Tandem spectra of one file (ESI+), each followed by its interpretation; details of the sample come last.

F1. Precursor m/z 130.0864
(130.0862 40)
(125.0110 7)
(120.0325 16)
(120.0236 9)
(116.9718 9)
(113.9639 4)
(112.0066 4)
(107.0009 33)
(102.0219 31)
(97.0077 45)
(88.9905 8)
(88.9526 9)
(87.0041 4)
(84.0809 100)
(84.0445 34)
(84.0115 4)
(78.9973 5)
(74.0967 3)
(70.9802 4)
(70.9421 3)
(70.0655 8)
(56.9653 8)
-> Ion formula C6H12NO2+; adduct and structure open. Likely class: Carboxylic acids and derivatives. Confidence 1.00. RT = 18 s.
Candidates for C6H11NO2 [M+H]+, with the chance of each: Pipecolic acid, O=C(O)C1CCCCN1 (0.11); other (0.89)
Assigned peaks: m/z 130.0862 C6H12NO2+ precursor; m/z 84.0809 C5H10N+ (CH2O2 lost); m/z 84.0445 C4H6NO+ (C2H6O lost); m/z 70.0655 C4H8N+ (C2H4O2 lost)

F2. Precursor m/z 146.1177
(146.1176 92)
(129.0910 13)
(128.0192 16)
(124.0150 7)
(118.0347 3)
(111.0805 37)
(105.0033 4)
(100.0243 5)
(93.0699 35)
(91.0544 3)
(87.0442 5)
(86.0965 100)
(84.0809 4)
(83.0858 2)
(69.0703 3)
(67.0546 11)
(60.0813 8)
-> Ion formula C7H16NO2+; adduct and structure open. Confidence 1.00. RT = 16 s.
Assigned peaks: m/z 146.1176 C7H16NO2+ precursor; m/z 129.0910 C7H13O2+ (NH3 lost); m/z 111.0805 C7H11O+ (H2O + NH3 lost); m/z 93.0699 C7H9+ (2 H2O + NH3 lost); m/z 87.0442 C4H7O2+ (C3H9N lost); m/z 86.0965 C5H12N+ (C2H4O2 lost); m/z 67.0546 C5H7+ (C2H9NO2 lost); m/z 60.0813 C3H10N+ (C4H6O2 lost)

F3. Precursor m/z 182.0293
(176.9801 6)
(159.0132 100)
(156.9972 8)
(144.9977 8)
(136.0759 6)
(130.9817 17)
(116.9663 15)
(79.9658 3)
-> Unknown. RT = 21 s

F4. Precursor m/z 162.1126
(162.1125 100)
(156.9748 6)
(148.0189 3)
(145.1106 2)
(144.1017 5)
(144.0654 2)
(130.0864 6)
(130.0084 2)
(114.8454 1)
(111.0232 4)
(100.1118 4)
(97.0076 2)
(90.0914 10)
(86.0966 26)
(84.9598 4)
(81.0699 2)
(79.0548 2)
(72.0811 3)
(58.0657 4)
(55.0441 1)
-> Ion formula C7H16NO3+; adduct and structure open. Confidence 1.00. RT = 18 s.
Assigned peaks: m/z 162.1125 C7H16NO3+ precursor; m/z 144.1017 C7H14NO2+ (H2O lost); m/z 130.0864 C6H12NO2+ (CH4O lost); m/z 100.1118 C6H14N+ (CH2O3 lost); m/z 90.0914 C4H12NO+ (C3H4O2 lost); m/z 86.0966 C5H12N+ (C2H4O3 lost); m/z 81.0699 C6H9+ (CH7NO3 lost); m/z 79.0548 C6H7+ (CH9NO3 lost); m/z 72.0811 C4H10N+ (C3H6O3 lost); m/z 58.0657 C3H8N+ (C4H8O3 lost)

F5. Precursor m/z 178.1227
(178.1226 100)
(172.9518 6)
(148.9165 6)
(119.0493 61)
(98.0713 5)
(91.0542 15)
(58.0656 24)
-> Ion formula C11H16NO+; adduct and structure open. Confidence 1.00. RT = 33 s.
Candidates for C11H16NO [M]+, with the chance of each: (3-formylphenyl)methyl-trimethylazanium, C[N+](C)(C)Cc1cccc(C=O)c1 (0.34); (2-formylphenyl)methyl-trimethylazanium, C[N+](C)(C)Cc1ccccc1C=O (0.27); trimethyl(phenacyl)azanium, C[N+](C)(C)CC(=O)c1ccccc1 (0.16); (4-formylphenyl)methyl-trimethylazanium, C[N+](C)(C)Cc1ccc(C=O)cc1 (0.04); other (0.19)
Assigned peaks: m/z 178.1226 C11H16NO+ precursor; m/z 119.0493 C8H7O+ (C3H9N lost); m/z 91.0542 C7H7+ (C4H9NO lost); m/z 58.0656 C3H8N+ (C8H8O lost)

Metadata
Source given for the study: environmental samples
Acquired on: Q Exactive
Study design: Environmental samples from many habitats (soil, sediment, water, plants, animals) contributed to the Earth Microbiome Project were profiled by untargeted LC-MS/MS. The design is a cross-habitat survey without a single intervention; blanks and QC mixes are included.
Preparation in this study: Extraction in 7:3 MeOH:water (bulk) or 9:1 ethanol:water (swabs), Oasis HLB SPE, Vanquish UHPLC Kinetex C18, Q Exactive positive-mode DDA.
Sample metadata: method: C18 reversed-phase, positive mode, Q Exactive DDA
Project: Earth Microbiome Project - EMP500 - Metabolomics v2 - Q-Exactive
